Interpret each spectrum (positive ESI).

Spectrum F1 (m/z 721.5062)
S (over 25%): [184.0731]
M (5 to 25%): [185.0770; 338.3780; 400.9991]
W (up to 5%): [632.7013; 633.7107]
Unknown. Eluted at 78.1 min.

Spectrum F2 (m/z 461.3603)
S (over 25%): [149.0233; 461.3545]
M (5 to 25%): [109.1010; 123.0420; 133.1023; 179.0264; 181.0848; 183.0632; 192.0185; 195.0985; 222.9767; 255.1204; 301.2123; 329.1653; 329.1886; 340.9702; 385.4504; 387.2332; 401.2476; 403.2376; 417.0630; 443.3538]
Unknown. Eluted at 86.4 min.

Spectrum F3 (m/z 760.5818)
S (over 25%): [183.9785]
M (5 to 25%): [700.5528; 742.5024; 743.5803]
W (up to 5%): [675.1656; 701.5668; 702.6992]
The ion is C42H83NO8P+. Class: Glycerophospholipids. (p = 0.95). Eluted at 89.0 min.

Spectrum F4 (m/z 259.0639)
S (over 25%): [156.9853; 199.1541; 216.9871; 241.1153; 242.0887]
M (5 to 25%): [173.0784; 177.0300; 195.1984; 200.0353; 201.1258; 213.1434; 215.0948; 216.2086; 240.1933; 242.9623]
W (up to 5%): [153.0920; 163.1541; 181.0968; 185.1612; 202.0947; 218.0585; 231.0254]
Not annotated. Eluted at 85.1 min.

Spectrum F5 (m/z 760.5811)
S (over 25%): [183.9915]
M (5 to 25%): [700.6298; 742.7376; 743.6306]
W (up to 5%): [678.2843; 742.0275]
The ion is C42H83NO8P+. Class: Glycerophospholipids. (p = 0.95). Eluted at 87.9 min.
Fragment ions: 183.9915 = C7H5O4P+•

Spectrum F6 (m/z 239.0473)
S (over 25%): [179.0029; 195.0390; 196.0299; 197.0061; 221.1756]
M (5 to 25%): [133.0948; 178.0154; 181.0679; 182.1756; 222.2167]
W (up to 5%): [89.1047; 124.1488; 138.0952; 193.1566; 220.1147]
Not annotated. Eluted at 84.1 min.

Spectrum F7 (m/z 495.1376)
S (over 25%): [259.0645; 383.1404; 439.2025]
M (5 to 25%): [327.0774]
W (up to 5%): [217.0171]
Not annotated. Eluted at 80.3 min.

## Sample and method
Sample origin: Homo sapiens
Instrument: LTQ Orbitrap Velos
Study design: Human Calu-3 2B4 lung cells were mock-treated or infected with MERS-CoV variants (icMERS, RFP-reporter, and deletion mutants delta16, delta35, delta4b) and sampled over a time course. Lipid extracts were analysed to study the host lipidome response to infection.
Treatment: MERS-CoV delta16 mutant infection
Time: 12 hours
Method: lipidomics, positive mode
Material: Calu-3 2B4 cells
Dataset: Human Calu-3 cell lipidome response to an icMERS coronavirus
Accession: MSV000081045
